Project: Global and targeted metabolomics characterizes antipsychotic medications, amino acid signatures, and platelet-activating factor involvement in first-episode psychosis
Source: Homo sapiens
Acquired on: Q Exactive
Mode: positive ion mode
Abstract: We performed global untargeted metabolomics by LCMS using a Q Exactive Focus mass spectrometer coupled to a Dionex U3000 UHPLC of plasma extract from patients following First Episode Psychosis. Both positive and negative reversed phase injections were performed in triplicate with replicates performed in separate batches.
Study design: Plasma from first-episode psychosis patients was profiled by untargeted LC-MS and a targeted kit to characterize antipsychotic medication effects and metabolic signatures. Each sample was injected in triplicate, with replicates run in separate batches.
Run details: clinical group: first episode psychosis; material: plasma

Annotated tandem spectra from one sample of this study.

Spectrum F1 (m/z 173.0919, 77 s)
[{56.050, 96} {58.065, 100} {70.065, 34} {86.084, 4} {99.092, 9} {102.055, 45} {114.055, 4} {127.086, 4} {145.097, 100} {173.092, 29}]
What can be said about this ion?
Ion C7H13N2O3+, likely [M+H]+ of C7H12N2O3; structure open.
Structure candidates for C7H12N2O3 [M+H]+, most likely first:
- 9% 2-(4-methyl-3-oxopiperazin-1-yl)acetic acid, CN1CCN(CC(=O)O)CC1=O
- 7% 2-(4-methyl-2-oxopiperazin-1-yl)acetic acid, CN1CCN(CC(=O)O)C(=O)C1
- 7% 1,4-dimethyl-5-oxopiperazine-2-carboxylic acid, CN1CC(C(=O)O)N(C)CC1=O
- 77% something else
Annotated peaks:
- 173.092 precursor
- 145.097 C6H13N2O2+ loss of CO
- 127.086 C6H11N2O+ loss of CH2O2
- 114.055 C5H8NO2+ loss of C2H5NO
- 102.055 C4H8NO2+ loss of C3H5NO
- 99.092 C5H11N2+ loss of C2H2O3
- 70.065 C4H8N+
- 58.065 C3H8N+
- 56.050 C3H6N+

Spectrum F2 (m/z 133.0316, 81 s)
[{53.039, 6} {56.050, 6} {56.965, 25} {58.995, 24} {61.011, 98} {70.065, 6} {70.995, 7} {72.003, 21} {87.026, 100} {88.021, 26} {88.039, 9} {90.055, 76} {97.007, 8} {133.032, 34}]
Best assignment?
The ion is C5H9O2S+. This ion alone may not settle the call.
Annotated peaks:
- 133.032 precursor
- 87.026 C4H7S+ loss of CH2O2
- 70.995 C3H3S+ loss of C2H6O2
- 61.011 C2H5S+ loss of C3H4O2
- 58.995 C2H3S+ loss of C3H6O2
- 53.039 C4H5+ loss of CH4O2S

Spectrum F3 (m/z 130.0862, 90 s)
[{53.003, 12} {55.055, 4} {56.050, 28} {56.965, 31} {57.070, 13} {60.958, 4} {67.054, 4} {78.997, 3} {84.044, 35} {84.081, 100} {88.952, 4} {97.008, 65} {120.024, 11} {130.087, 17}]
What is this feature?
The ion is C6H12NO2+.
Structure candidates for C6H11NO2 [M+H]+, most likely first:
- 27% Pipecolic acid, O=C(O)C1CCCCN1
- 4% 2-iminohexanoic acid, CCCCC(=N)C(=O)O
- 3% 2-imino-3-methylpentanoic acid, CCC(C)C(=N)C(=O)O
- 66% something else
Annotated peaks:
- 130.087 precursor
- 84.081 C5H10N+ loss of CH2O2
- 84.044 C4H6NO+ loss of C2H6O
- 67.054 C5H7+ loss of CH5NO2
- 57.070 C4H9+ loss of C2H3NO2
- 56.050 C3H6N+ loss of C3H6O2
- 53.003 C3HO+ loss of C3H11NO

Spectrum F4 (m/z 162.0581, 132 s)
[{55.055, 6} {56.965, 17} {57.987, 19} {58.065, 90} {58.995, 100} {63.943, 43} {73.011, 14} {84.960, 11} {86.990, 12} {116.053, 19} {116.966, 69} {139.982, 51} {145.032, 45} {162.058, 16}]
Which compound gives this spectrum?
Ion C6H12NO2S+, likely [M+H]+ of C6H11NO2S; structure open.
Structure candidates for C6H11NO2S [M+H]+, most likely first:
- 30% CC1(C)NC(C(=O)O)CS1
- 30% 2-ethyl-1,3-thiazolidine-4-carboxylic acid, CCC1NC(C(=O)O)CS1
- 40% something else
Annotated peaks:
- 162.058 precursor
- 145.032 C6H9O2S+ loss of NH3
- 116.053 C5H10NS+ loss of CH2O2
- 86.990 C3H3OS+ loss of C3H9NO
- 73.011 C3H5S+ loss of C3H7NO2
- 58.995 C2H3S+
- 58.065 C3H8N+
- 55.055 C4H7+

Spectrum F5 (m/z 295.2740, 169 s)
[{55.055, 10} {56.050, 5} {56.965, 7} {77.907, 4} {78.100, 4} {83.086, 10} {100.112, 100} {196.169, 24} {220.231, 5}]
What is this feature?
The ion is C18H35N2O+.
Annotated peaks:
- 196.169 C12H22NO+ loss of C6H13N
- 100.112 C6H14N+
- 83.086 C6H11+
- 56.050 C3H6N+
- 55.055 C4H7+

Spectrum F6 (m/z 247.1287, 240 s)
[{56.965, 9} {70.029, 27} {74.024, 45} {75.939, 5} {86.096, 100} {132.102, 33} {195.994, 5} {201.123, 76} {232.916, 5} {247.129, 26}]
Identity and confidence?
Ion C10H19N2O5+, likely [M+H]+ of C10H18N2O5; structure open.
Structure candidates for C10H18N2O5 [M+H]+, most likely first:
- 43% beta-Aspartylleucine, CC(C)CC(NC(=O)CC(N)C(=O)O)C(=O)O
- 3% Asp-Ile, CCC(C)C(NC(=O)C(N)CC(=O)O)C(=O)O
- 54% something else
Annotated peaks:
- 247.129 precursor
- 201.123 C9H17N2O3+ loss of CH2O2
- 132.102 C6H14NO2+
- 86.096 C5H12N+
- 74.024 C2H4NO2+
- 70.029 C3H4NO+

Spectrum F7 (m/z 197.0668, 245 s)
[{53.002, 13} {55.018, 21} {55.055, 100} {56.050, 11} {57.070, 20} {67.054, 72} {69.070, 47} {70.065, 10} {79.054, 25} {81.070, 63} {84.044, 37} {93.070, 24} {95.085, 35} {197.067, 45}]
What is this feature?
Tentative composition C7H9N4O3+.
Annotated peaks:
- 197.067 precursor
- 84.044 C4H6NO+
- 70.065 C4H8N+
- 69.070 C5H9+
- 67.054 C5H7+
- 57.070 C4H9+
- 56.050 C3H6N+
- 55.055 C4H7+
- 55.018 C3H3O+
- 53.002 C3HO+

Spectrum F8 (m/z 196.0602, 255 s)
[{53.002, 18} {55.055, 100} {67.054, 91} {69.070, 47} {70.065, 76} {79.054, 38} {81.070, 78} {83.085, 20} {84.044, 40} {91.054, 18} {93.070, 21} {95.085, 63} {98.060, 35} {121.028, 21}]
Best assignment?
Ion C9H10NO4+, likely [M+H]+ of C9H9NO4; structure open.
Annotated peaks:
- 121.028 C7H5O2+ loss of C2H5NO2
- 98.060 C5H8NO+ loss of C4H2O3
- 93.070 C7H9+
- 91.054 C7H7+
- 84.044 C4H6NO+
- 81.070 C6H9+
- 79.054 C6H7+
- 67.054 C5H7+
- 55.055 C4H7+
- 53.002 C3HO+

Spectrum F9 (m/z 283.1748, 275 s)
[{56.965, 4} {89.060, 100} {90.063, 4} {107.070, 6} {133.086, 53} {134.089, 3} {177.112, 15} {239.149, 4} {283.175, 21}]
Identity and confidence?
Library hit: Hexaethylene glycol; C12H26O7; [M+H]+; OCCOCCOCCOCCOCCOCCO. A positional isomer or stereoisomer could give the same spectrum.
Annotated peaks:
- 283.175 precursor
- 239.149 C10H23O6+ loss of C2H4O
- 177.112 C8H17O4+ (*CCOCCOCCOCCO)
- 133.086 C6H13O3+ (*CCOCCOCCO)
- 89.060 C4H9O2+ (*CCOCCO)

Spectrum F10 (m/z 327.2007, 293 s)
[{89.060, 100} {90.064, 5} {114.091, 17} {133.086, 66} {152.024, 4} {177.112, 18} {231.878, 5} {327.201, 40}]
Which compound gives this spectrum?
C14H30O8, seen as [M+H]+; assigned to heptaethylene glycol, OCCOCCOCCOCCOCCOCCOCCO. Class: Organooxygen compounds.
Structure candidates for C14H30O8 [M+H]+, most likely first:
- 96% heptaethylene glycol, OCCOCCOCCOCCOCCOCCOCCO
- 4% something else
Annotated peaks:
- 327.201 precursor
- 177.112 C8H17O4+ (*CCOCCOCCOCCO)
- 133.086 C6H13O3+ (*CCOCCOCCO)
- 89.060 C4H9O2+ (*CCOCCO)

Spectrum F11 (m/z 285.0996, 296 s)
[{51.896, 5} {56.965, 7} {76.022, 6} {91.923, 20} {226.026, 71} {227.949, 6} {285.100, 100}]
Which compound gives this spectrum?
The ion is C14H18KN2O2+. This ion alone may not settle the call.
Annotated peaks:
- 285.100 precursor
- 226.026 C11H9KNO2+ loss of C3H9N

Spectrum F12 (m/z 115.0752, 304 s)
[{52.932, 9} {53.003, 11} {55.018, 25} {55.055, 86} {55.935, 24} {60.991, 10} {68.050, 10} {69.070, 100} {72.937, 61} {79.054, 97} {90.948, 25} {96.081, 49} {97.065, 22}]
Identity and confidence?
Ion C6H11O2+, likely [M+H]+ of C6H10O2; structure open.
Structure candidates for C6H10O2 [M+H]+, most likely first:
- 11% Caprolactone, O=C1CCCCCO1
- 6% 5-hexenoic acid, C=CCCCC(=O)O
- 5% 5-Hexanolide, CC1CCCC(=O)O1
- 3% Gamma-Caprolactone, CCC1CCC(=O)O1
- 3% Hexane-2,5-dione, CC(=O)CCC(C)=O
- 72% something else
Annotated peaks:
- 97.065 C6H9O+ loss of H2O
- 79.054 C6H7+ loss of 2 H2O
- 69.070 C5H9+ loss of CH2O2
- 55.055 C4H7+ loss of C2H4O2
- 55.018 C3H3O+ loss of C3H8O
- 53.003 C3HO+ loss of C3H10O

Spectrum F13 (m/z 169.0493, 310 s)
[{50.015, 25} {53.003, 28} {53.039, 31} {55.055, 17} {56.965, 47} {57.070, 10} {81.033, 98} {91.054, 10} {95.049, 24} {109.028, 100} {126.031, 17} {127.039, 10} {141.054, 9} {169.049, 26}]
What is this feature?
Ion C8H9O4+, likely [M+H]+ of C8H8O4; structure open.
Structure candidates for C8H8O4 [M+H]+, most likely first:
- 43% 2,6-Dimethoxyquinone, COC1=CC(=O)C=C(OC)C1=O
- 12% 5-Hydroxyvanillin, COc1cc(C=O)cc(O)c1O
- 45% something else
Annotated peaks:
- 169.049 precursor
- 141.054 C7H9O3+ loss of CO
- 127.039 C6H7O3+ loss of C2H2O
- 126.031 C6H6O3+•
- 109.028 C6H5O2+ loss of C2H4O2
- 95.049 C6H7O+ loss of C2H2O3
- 91.054 C7H7+ loss of CH2O4
- 81.033 C5H5O+ loss of C3H4O3
- 55.055 C4H7+
- 53.039 C4H5+
- 53.003 C3HO+
- 50.015 C4H2+•

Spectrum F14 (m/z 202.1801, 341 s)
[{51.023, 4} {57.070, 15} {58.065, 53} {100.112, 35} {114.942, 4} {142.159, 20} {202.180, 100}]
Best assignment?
The ion is C11H24NO2+.
Annotated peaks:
- 202.180 precursor
- 142.159 C9H20N+ loss of C2H4O2
- 100.112 C6H14N+
- 58.065 C3H8N+
- 57.070 C4H9+
- 51.023 C4H3+

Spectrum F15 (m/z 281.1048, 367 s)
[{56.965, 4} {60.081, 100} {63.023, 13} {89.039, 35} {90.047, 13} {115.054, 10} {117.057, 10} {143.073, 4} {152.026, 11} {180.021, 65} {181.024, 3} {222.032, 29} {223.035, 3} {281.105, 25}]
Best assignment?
Ion C14H18ClN2O2+, likely [M]+ of C14H18ClN2O2; structure open.
Structure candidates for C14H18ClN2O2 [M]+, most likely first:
- 7% C[N+](C)(C)C(Cc1c[nH]c2ccc(Cl)cc12)C(=O)O (in silico)
- 5% C[N+](C)(C)C(Cc1c[nH]c2c(Cl)cccc12)C(=O)O (in silico)
- 88% something else
Annotated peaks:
- 281.105 precursor
- 222.032 C11H9ClNO2+ loss of C3H9N
- 180.021 C9H7ClNO+
- 152.026 C8H7ClN+
- 115.054 C9H7+
- 90.047 C7H6+•
- 89.039 C7H5+
- 63.023 C5H3+
- 60.081 C3H10N+

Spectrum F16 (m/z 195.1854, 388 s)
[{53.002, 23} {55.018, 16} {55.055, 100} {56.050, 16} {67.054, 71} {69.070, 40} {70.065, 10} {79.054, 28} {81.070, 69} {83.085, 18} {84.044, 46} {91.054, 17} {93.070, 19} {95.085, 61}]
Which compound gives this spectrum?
The ion is C12H23N2+.
Annotated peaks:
- 95.085 C7H11+
- 93.070 C7H9+
- 91.054 C7H7+
- 83.085 C6H11+
- 81.070 C6H9+
- 79.054 C6H7+
- 70.065 C4H8N+
- 69.070 C5H9+
- 67.054 C5H7+
- 56.050 C3H6N+
- 55.055 C4H7+

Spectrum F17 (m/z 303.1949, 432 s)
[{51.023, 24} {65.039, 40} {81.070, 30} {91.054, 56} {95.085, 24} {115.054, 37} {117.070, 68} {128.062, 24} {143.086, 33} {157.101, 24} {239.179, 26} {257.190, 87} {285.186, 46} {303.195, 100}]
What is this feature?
The ion is C19H27O3+.
Annotated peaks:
- 303.195 precursor
- 285.186 C19H25O2+ loss of H2O
- 257.190 C18H25O+ loss of CH2O2
- 239.179 C18H23+ loss of CH2O2 + H2O
- 157.101 C12H13+
- 143.086 C11H11+
- 128.062 C10H8+•
- 117.070 C9H9+
- 115.054 C9H7+
- 95.085 C7H11+
- 91.054 C7H7+
- 81.070 C6H9+
- 65.039 C5H5+
- 51.023 C4H3+

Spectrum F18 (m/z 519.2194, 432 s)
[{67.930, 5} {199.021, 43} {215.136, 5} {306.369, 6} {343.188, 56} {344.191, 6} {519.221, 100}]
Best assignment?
Ion C25H36NaO10+, likely [M+Na]+ of C25H36O10; structure open.
Annotated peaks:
- 519.221 precursor
- 343.188 C19H28NaO4+
- 199.021 C6H8NaO6+

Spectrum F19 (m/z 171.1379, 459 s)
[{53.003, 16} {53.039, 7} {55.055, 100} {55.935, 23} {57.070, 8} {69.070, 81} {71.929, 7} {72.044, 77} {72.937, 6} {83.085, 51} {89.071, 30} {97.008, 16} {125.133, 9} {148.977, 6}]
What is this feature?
Ion C10H19O2+, likely [M+H]+ of C10H18O2; structure open.
Structure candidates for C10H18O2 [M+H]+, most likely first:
- 6% non-8-enyl formate, C=CCCCCCCCOC=O
- 6% 2,6-dimethylhept-5-enyl formate, CC(C)=CCCC(C)COC=O
- 88% something else
Annotated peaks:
- 125.133 C9H17+ loss of CH2O2
- 83.085 C6H11+ loss of C4H8O2
- 69.070 C5H9+
- 57.070 C4H9+
- 55.055 C4H7+
- 53.039 C4H5+
- 53.003 C3HO+

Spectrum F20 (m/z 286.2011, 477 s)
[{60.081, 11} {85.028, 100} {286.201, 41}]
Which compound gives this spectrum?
The ion is C15H28NO4+.
Annotated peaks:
- 286.201 precursor
- 85.028 C4H5O2+
- 60.081 C3H10N+

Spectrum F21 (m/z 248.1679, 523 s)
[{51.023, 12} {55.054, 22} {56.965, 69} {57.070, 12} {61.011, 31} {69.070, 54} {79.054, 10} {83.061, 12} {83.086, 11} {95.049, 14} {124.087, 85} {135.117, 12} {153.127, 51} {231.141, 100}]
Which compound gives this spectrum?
The ion is C12H26NO2S+.
Annotated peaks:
- 231.141 C12H23O2S+ loss of NH3
- 153.127 C10H17O+ loss of C2H9NOS
- 135.117 C10H15+
- 95.049 C6H7O+
- 83.086 C6H11+
- 79.054 C6H7+
- 69.070 C5H9+
- 61.011 C2H5S+
- 57.070 C4H9+
- 55.054 C4H7+
- 51.023 C4H3+

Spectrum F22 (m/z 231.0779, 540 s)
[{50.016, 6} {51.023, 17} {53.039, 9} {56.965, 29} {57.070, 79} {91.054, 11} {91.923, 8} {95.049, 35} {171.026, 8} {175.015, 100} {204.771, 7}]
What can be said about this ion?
Ion C10H16O4P+, likely [M+H]+ of C10H15O4P; structure open.
Structure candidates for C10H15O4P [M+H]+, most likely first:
- 7% (4-tert-butylphenyl) dihydrogen phosphate, CC(C)(C)c1ccc(OP(=O)(O)O)cc1
- 4% (2-tert-butylphenyl) dihydrogen phosphate, CC(C)(C)c1ccccc1OP(=O)(O)O
- 89% something else
Annotated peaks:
- 175.015 C6H8O4P+ loss of C4H8
- 95.049 C6H7O+
- 91.054 C7H7+
- 57.070 C4H9+
- 53.039 C4H5+
- 51.023 C4H3+

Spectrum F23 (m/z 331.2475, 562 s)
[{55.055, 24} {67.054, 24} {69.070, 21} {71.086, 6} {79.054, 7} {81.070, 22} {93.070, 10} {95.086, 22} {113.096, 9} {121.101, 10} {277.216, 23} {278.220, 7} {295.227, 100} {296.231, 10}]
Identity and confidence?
Ion C18H35O5+, likely [M+H]+ of C18H34O5; structure open.
Annotated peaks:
- 295.227 C18H31O3+ loss of 2 H2O
- 277.216 C18H29O2+ loss of 3 H2O
- 121.101 C9H13+
- 113.096 C7H13O+
- 95.086 C7H11+
- 93.070 C7H9+
- 81.070 C6H9+
- 79.054 C6H7+
- 71.086 C5H11+
- 69.070 C5H9+
- 67.054 C5H7+
- 55.055 C4H7+

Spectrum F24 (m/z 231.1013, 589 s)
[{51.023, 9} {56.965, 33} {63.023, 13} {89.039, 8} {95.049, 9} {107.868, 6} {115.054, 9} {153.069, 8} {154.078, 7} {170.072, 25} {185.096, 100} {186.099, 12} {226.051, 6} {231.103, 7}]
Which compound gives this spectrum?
Ion C14H15O3+, likely [M+H]+ of C14H14O3; structure open.
Annotated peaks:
- 231.103 precursor
- 185.096 C13H13O+ loss of CH2O2
- 170.072 C12H10O+•
- 153.069 C12H9+ loss of C2H6O3
- 115.054 C9H7+
- 95.049 C6H7O+
- 89.039 C7H5+
- 63.023 C5H3+
- 51.023 C4H3+

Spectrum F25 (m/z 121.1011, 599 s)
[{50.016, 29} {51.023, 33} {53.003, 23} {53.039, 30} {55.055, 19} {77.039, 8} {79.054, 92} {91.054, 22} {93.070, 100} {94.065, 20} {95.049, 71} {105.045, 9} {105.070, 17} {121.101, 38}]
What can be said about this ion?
The ion is C9H13+.
Structure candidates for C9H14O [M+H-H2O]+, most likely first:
- 8% 5-prop-1-en-2-ylcyclohex-2-en-1-ol, C=C(C)C1CC=CC(O)C1
- 5% cyclonona-2,6-dien-1-ol, OC1C=CCCC=CCC1
- 5% 2,6-dimethylhept-5-en-3-yn-2-ol, CC(C)=CC#CC(C)(C)O
- 5% 2-methylocta-3,5,7-trien-2-ol, C=CC=CC=CC(C)(C)O
- 5% nona-3,5,7-trien-2-ol, CC=CC=CC=CC(C)O
- 72% something else
Annotated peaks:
- 121.101 precursor
- 105.070 C8H9+ loss of CH4
- 93.070 C7H9+ loss of C2H4
- 91.054 C7H7+ loss of C2H6
- 79.054 C6H7+ loss of C3H6
- 77.039 C6H5+ loss of C3H8
- 55.055 C4H7+ loss of C5H6
- 53.039 C4H5+ loss of C5H8
- 51.023 C4H3+ loss of C5H10
- 50.016 C4H2+•

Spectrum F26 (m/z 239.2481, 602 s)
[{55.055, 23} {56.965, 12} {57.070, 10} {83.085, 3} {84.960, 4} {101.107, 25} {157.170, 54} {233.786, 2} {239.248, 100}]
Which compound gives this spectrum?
The ion is C15H31N2+.
Annotated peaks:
- 239.248 precursor
- 157.170 C9H21N2+ loss of C6H10
- 101.107 C5H13N2+
- 83.085 C6H11+
- 57.070 C4H9+
- 55.055 C4H7+

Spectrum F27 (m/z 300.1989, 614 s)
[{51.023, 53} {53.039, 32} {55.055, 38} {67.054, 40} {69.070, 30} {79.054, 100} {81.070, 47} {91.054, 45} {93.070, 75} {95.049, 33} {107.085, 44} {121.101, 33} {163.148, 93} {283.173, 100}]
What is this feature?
The ion is C16H30NO2S+.
Annotated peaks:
- 283.173 C16H27O2S+ loss of NH3
- 163.148 C12H19+
- 121.101 C9H13+
- 107.085 C8H11+
- 95.049 C6H7O+
- 93.070 C7H9+
- 91.054 C7H7+
- 81.070 C6H9+
- 79.054 C6H7+
- 69.070 C5H9+
- 67.054 C5H7+
- 55.055 C4H7+
- 53.039 C4H5+
- 51.023 C4H3+

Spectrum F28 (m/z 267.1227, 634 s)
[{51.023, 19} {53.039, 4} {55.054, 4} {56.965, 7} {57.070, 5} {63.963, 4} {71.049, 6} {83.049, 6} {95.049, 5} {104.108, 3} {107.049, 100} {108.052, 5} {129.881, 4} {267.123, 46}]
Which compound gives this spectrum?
The ion is C14H19O5+.
Annotated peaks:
- 267.123 precursor
- 107.049 C7H7O+
- 95.049 C6H7O+
- 83.049 C5H7O+
- 71.049 C4H7O+
- 57.070 C4H9+
- 55.054 C4H7+
- 53.039 C4H5+
- 51.023 C4H3+

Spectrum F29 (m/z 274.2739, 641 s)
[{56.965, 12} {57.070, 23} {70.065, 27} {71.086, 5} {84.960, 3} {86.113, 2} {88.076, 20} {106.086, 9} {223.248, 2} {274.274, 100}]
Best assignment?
The ion is C16H36NO2+.
Structure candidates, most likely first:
- 32% Lauryldiethanolamine, CCCCCCCCCCCCN(CCO)CCO as [M+H]+
- 5% 2-[2-ethyldecyl(2-hydroxyethyl)amino]ethanol, CCCCCCCCC(CC)CN(CCO)CCO as [M+H]+
- 4% Palmitic acid, CCCCCCCCCCCCCCCC(=O)O as [M+NH4]+
- 59% something else
Annotated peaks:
- 274.274 precursor
- 106.086 C4H12NO2+
- 88.076 C4H10NO+
- 71.086 C5H11+
- 70.065 C4H8N+
- 57.070 C4H9+

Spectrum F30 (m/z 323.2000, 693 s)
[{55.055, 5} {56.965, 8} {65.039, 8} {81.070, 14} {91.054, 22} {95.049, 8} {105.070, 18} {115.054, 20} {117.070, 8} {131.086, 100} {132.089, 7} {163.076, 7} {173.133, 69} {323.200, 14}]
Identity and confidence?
The ion is C22H27O2+.
Annotated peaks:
- 323.200 precursor
- 173.133 C13H17+
- 163.076 C10H11O2+
- 131.086 C10H11+
- 117.070 C9H9+
- 115.054 C9H7+
- 105.070 C8H9+
- 95.049 C6H7O+
- 91.054 C7H7+
- 81.070 C6H9+
- 65.039 C5H5+
- 55.055 C4H7+

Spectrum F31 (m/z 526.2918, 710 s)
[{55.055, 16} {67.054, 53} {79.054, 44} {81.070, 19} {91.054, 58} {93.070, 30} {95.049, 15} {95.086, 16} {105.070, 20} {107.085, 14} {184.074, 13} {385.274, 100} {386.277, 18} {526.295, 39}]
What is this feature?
The ion is C27H45NO7P+.
Annotated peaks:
- 526.295 precursor
- 385.274 C25H37O3+
- 184.074 C5H15NO4P+
- 107.085 C8H11+
- 105.070 C8H9+
- 95.086 C7H11+
- 95.049 C6H7O+
- 93.070 C7H9+
- 91.054 C7H7+
- 81.070 C6H9+
- 79.054 C6H7+
- 67.054 C5H7+
- 55.055 C4H7+

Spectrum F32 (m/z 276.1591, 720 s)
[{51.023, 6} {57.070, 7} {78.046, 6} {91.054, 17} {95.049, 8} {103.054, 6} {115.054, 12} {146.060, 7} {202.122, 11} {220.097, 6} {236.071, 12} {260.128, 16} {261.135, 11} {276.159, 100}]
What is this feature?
Ion C16H22NO3+, likely [M+H]+ of C16H21NO3; structure open.
Annotated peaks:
- 276.159 precursor
- 261.135 C15H19NO3+•
- 260.128 C15H18NO3+ loss of CH4
- 220.097 C12H14NO3+ loss of C4H8
- 202.122 C13H16NO+ loss of C3H6O2
- 146.060 C9H8NO+
- 115.054 C9H7+
- 103.054 C8H7+
- 95.049 C6H7O+
- 91.054 C7H7+
- 78.046 C6H6+•
- 57.070 C4H9+
- 51.023 C4H3+

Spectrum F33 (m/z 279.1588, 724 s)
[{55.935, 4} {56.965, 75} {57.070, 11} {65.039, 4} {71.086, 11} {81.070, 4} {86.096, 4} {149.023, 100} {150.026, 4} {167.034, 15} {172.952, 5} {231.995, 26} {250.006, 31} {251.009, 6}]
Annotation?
Ion C16H23O4+, likely [M+H]+ of C16H22O4; structure open.
Structure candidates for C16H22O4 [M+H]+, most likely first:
- 23% Octyl hydrogen phthalate, CCCCCCCCOC(=O)c1ccccc1C(=O)O
- 21% MEHP, CCCCC(CC)COC(=O)c1ccccc1C(=O)O
- 12% Dibutyl phthalate, CCCCOC(=O)c1ccccc1C(=O)OCCCC
- 11% Diisobutyl phthalate, CC(C)COC(=O)c1ccccc1C(=O)OCC(C)C
- 4% 2-octan-2-yloxycarbonylbenzoic acid, CCCCCCC(C)OC(=O)c1ccccc1C(=O)O
- 29% something else
Annotated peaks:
- 167.034 C8H7O4+
- 149.023 C8H5O3+
- 81.070 C6H9+
- 71.086 C5H11+
- 65.039 C5H5+
- 57.070 C4H9+
